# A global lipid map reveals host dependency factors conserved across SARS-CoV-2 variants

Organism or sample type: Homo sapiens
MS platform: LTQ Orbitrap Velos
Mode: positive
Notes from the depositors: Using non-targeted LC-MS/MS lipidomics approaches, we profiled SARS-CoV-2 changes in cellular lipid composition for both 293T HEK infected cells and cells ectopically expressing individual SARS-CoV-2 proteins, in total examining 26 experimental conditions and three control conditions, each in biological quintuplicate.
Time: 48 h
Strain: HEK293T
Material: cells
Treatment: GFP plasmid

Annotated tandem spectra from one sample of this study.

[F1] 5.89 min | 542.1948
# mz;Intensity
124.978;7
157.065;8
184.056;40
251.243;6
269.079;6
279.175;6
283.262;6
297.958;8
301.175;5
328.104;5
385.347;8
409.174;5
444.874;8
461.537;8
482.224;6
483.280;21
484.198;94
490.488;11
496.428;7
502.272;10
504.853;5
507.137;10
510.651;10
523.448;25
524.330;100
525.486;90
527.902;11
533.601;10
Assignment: No confident match or formula.

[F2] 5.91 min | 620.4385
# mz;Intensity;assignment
121.065;17;C8H9O+
131.071;6;C6H11O3+
133.086;100;C6H13O3+
147.081;12;C10H11O+
165.091;28;C10H13O2+
175.097;4;C8H15O4+
177.113;28;C8H17O4+
191.107;6;C12H15O2+
209.118;12;C12H17O3+
221.139;4;C10H21O5+
233.191;45;C16H25O+
259.206;7;C18H27O+
277.217;79;C18H29O2+
321.243;9;C20H33O3+
491.287;5;C24H43O10+
603.412;4;C32H59O10+ (loss of NH3)
Assignment: Ion C32H62NO10+, likely [M+NH4]+ of C32H58O10; structure open.
Ranked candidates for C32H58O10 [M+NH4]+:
  Igepal CA, CC(C)(C)CC(C)(C)c1ccc(OCCOCCOCCOCCOCCOCCOCCOCCOCCO)cc1: 0.44
  CCCCCCCCc1ccc(OCCOCCOCCOCCOCCOCCOCCOCCOCCO)cc1: 0.14
  something else: 0.42

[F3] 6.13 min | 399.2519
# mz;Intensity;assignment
98.984;8;H4O4P+
101.096;26;C6H13O+
125.000;6;C2H6O4P+
143.011;19;C2H8O5P+
199.074;100;C6H16O5P+
299.163;21;C12H28O6P+
Assignment: [M+H]+ of C18H39O7P. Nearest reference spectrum Tri(butoxyethyl)phosphate, CCCCOCCOP(=O)(OCCOCCCC)OCCOCCCC; the fit is partial, so an isomer is as likely.

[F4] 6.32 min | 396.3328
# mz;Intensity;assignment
116.107;10;
117.091;5;C6H13O2+
133.086;100;C6H13O3+
134.118;17;
141.164;6;C10H21+
151.097;11;C6H15O4+
177.112;23;C8H17O4+
185.191;4;C12H25O+
195.123;8;C8H19O5+
229.217;9;
239.150;36;C10H23O6+
378.337;11;
379.306;23;C20H43O6+ (loss of NH3)
Assignment: Ion C20H46NO6+, likely [M+NH4]+ of C20H42O6; structure open.
Ranked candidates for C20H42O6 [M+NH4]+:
  2-[2-[2-[2-(2-decoxyethoxy)ethoxy]ethoxy]ethoxy]ethanol, CCCCCCCCCCOCCOCCOCCOCCOCCO: 0.46
  CCCCCC(C)CCCOCCOCCOCCOCCOCCO: 0.05
  CCCCCCC(C)CCOCCOCCOCCOCCOCCO: 0.05
  CC(C)CCCCCCCOCCOCCOCCOCCOCCO: 0.04
  CCCCCCCC(C)COCCOCCOCCOCCOCCO: 0.03
  something else: 0.37

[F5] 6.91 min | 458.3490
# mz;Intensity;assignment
111.044;5;C6H7O2+
121.065;60;C8H9O+
129.055;6;C6H9O3+
133.086;95;
147.081;10;C10H11O+
165.092;73;C10H13O2+
177.113;16;
209.118;36;C12H17O3+
227.128;9;C12H19O4+
247.206;28;C17H27O+
271.155;7;C14H23O5+
291.233;41;
315.181;100;C16H27O6+
441.322;8;C25H45O6+ (loss of NH3)
Assignment: Ion C25H48NO6+, likely [M+NH4]+ of C25H44O6; structure open.
Ranked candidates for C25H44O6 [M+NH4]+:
  CCCCCCC(C)(C)c1ccc(OCCOCCOCCOCCOCCO)cc1: 0.43
  CCCCCCCCCc1ccc(OCCOCCOCCOCCOCCO)cc1: 0.11
  CCCCCC(C)(CC)c1ccc(OCCOCCOCCOCCOCCO)cc1: 0.04
  CCC(C)CCC(CC)c1ccc(OCCOCCOCCOCCOCCO)cc1: 0.04
  something else: 0.38

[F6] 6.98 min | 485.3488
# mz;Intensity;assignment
93.070;5;C7H9+
121.065;100;C8H9O+
133.086;97;
135.081;6;C9H11O+
147.081;24;C10H11O+
149.097;11;C10H13O+
163.112;7;C11H15O+
165.092;68;C10H13O2+
177.113;14;
209.118;18;C12H17O3+
247.206;84;C17H27O+
291.233;62;C19H31O2+
Assignment: Ion C27H49O7+, likely [M+H]+ of C27H48O7; structure open.
Ranked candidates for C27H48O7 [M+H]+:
  CCCCCCCCCc1ccc(OCCOCCOCCOCCOCCOCCO)cc1: 0.44
  CCCCCCC(C)(C)c1ccc(OCCOCCOCCOCCOCCOCCO)cc1: 0.11
  CCCCCCCCCc1ccccc1OCCOCCOCCOCCOCCOCCO: 0.09
  CCC(C)CCC(CC)c1ccc(OCCOCCOCCOCCOCCOCCO)cc1: 0.05
  something else: 0.31

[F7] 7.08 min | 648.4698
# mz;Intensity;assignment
121.065;20;C8H9O+
131.071;5;C6H11O3+
133.086;100;
147.081;12;C10H11O+
149.097;5;C10H13O+
163.113;4;C11H15O+
165.092;25;C10H13O2+
177.113;23;
191.107;7;C12H15O2+
209.118;11;C12H17O3+
221.138;4;
261.222;46;C18H29O+
287.237;5;C20H31O+
305.248;72;C20H33O2+
Assignment: Ion C34H66NO10+, likely [M+NH4]+ of C34H62O10; structure open.
Ranked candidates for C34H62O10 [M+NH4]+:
  CCCCCCCCCCc1ccc(OCCOCCOCCOCCOCCOCCOCCOCCOCCO)cc1 (in silico): 0.15
  something else: 0.85

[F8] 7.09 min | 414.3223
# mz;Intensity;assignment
116.108;14;
121.065;48;C8H9O+
133.086;37;
134.118;16;
165.091;49;C10H13O2+
177.114;6;
183.103;12;C10H15O3+
209.118;21;C12H17O3+
227.129;7;C12H19O4+
247.208;11;
271.155;100;C14H23O5+
291.231;16;
378.342;4;
393.727;4;
396.348;17;
Assignment: Ion C23H44NO5+, likely [M+NH4]+ of C23H40O5; structure open.
Ranked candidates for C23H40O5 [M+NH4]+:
  CCCCCCC(C)(C)c1ccc(OCCOCCOCCOCCO)cc1: 0.19
  something else: 0.81

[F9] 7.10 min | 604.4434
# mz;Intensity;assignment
121.065;24;C8H9O+
131.071;4;C6H11O3+
133.086;100;
147.081;11;C10H11O+
165.092;33;C10H13O2+
177.113;25;
191.108;4;C12H15O2+
209.118;16;C12H17O3+
261.222;44;C18H29O+
287.237;6;C20H31O+
305.249;68;C20H33O2+
349.275;6;
447.260;8;C22H39O9+
Assignment: Ion C32H62NO9+, likely [M+NH4]+ of C32H58O9; structure open.
Ranked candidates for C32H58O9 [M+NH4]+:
  CCCCCCCCCCc1ccc(OCCOCCOCCOCCOCCOCCOCCOCCO)cc1 (in silico): 0.07
  CCCCCCCC(C)(C)c1ccc(OCCOCCOCCOCCOCCOCCOCCOCCO)cc1 (in silico): 0.04
  something else: 0.89

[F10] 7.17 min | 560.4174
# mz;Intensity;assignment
121.065;29;C8H9O+
133.086;100;
147.081;9;C10H11O+
165.092;44;C10H13O2+
177.113;28;
209.118;23;C12H17O3+
261.222;43;C18H29O+
287.238;4;C20H31O+
305.249;67;C20H33O2+
315.181;5;C16H27O6+
349.275;5;
359.207;5;C18H31O7+
403.234;21;C20H35O8+
543.393;4;
560.425;9;
Assignment: Ion C30H58NO8+, likely [M+NH4]+ of C30H54O8; structure open.

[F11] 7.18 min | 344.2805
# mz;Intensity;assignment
98.097;5;C6H12N+
116.107;10;C6H14NO+
144.102;100;C7H14NO2+
162.113;10;C7H16NO3+
283.284;5;
Assignment: Ion formula C19H38NO4+; adduct and structure open. Likely class: Fatty Acyls.

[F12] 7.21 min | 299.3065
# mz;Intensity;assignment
268.265;100;C17H34NO+ (loss of CH5N)
282.280;17;C18H36NO+ (loss of NH3)
299.307;78;precursor
Assignment: Ion C18H39N2O+, likely [M+H]+ of C18H38N2O; structure open.
Ranked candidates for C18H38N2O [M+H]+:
  N-[3-(methylamino)propyl]tetradecanamide, CCCCCCCCCCCCCC(=O)NCCCNC: 0.39
  something else: 0.61

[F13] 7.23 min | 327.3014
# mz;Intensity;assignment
99.092;100;C5H11N2+
100.076;52;C5H10NO+
117.103;50;C5H13N2O+
268.264;50;C17H34NO+ (loss of C2H5NO)
282.280;8;C18H36NO+ (loss of CH3NO)
299.307;50;C18H39N2O+ (loss of CO)
309.291;7;C19H37N2O+ (loss of H2O)
327.302;13;precursor
Assignment: Ion formula C19H39N2O2+; adduct and structure open.

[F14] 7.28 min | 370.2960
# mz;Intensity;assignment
121.065;44;C8H9O+
133.087;23;
139.076;7;C8H11O2+
147.081;5;C10H11O+
165.092;60;C10H13O2+
209.118;6;
227.129;100;C12H19O4+
Assignment: Ion C21H40NO4+, likely [M+NH4]+ of C21H36O4; structure open.
Ranked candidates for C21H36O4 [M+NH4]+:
  CCCCCCC(C)(C)c1ccc(OCCOCCOCCO)cc1: 0.29
  something else: 0.71

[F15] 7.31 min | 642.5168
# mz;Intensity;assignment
97.102;8;C7H13+
111.117;5;C8H15+
117.091;12;C6H13O2+
133.086;100;C6H13O3+
177.113;29;C8H17O4+
221.139;5;C10H21O5+
Assignment: Ion C33H72NO10+, likely [M+NH4]+ of C33H68O10; structure open.
Ranked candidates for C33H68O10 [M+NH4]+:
  CCCCCCCCCCCCCCCOCCOCCOCCOCCOCCOCCOCCOCCOCCO: 0.30
  CCCCCCCCC(C)CCCCCOCCOCCOCCOCCOCCOCCOCCOCCOCCO (in silico): 0.03
  something else: 0.67

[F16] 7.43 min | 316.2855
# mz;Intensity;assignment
98.097;26;C6H12N+
116.107;100;C6H14NO+
134.118;9;C6H16NO2+
241.217;28;C15H29O2+ (loss of C3H9NO)
270.271;9;
316.286;28;precursor
Assignment: Ion C18H38NO3+, likely [M+H]+ of C18H37NO3; structure open. Likely class: Fatty Acyls.
Ranked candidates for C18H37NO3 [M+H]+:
  N,N-bis(2-hydroxypropyl)dodecanamide, CCCCCCCCCCCC(=O)N(CC(C)O)CC(C)O: 0.24
  something else: 0.76

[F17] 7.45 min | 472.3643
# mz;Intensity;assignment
121.065;52;C8H9O+
133.086;86;
147.081;8;C10H11O+
165.091;68;C10H13O2+
177.113;17;
209.118;34;C12H17O3+
227.129;10;C12H19O4+
261.222;23;
271.155;8;C14H23O5+
305.248;36;
315.181;100;C16H27O6+
455.336;7;
472.370;7;precursor
Assignment: Ion C26H50NO6+, likely [M+NH4]+ of C26H46O6; structure open.
Ranked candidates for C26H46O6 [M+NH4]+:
  CCCCCCCCCCc1ccc(OCCOCCOCCOCCOCCO)cc1 (in silico): 0.15
  something else: 0.85

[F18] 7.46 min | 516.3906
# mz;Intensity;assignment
121.065;41;C8H9O+
133.086;100;
147.081;10;C10H11O+
165.092;54;C10H13O2+
177.113;23;
209.118;25;C12H17O3+
258.280;32;C16H36NO+
259.283;7;
261.222;37;C18H29O+
271.155;7;C14H23O5+
305.248;69;
315.181;5;C16H27O6+
349.275;5;
359.207;37;C18H31O7+
499.364;6;C28H51O7+ (loss of NH3)
Assignment: Ion formula C28H54NO7+; adduct and structure open.

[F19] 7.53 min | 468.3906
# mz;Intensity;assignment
97.101;5;C7H13+
117.091;5;C6H13O2+
133.086;100;
169.195;5;C12H25+
177.113;32;
195.123;6;C8H19O5+
239.150;4;C10H23O6+
257.248;8;C16H33O2+
283.176;20;C12H27O7+
451.365;8;C24H51O7+ (loss of NH3)
Assignment: Ion C24H54NO7+, likely [M+NH4]+ of C24H50O7; structure open. Likely class: Organooxygen compounds.
Ranked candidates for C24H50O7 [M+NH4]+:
  Hexaethylene glycol monododecyl ether, CCCCCCCCCCCCOCCOCCOCCOCCOCCOCCO: 0.55
  something else: 0.45

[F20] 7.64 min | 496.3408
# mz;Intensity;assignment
104.107;56;C5H14NO+
184.074;100;C5H15NO4P+
478.331;10;C24H49NO6P+ (loss of H2O)
496.341;30;precursor
Assignment: Fragments are those of a lysophosphatidylcholine. Mass fits LPC 16:0, C24H50NO7P, as [M+H]+. The spectrum gives chain length, not branching or attachment site.
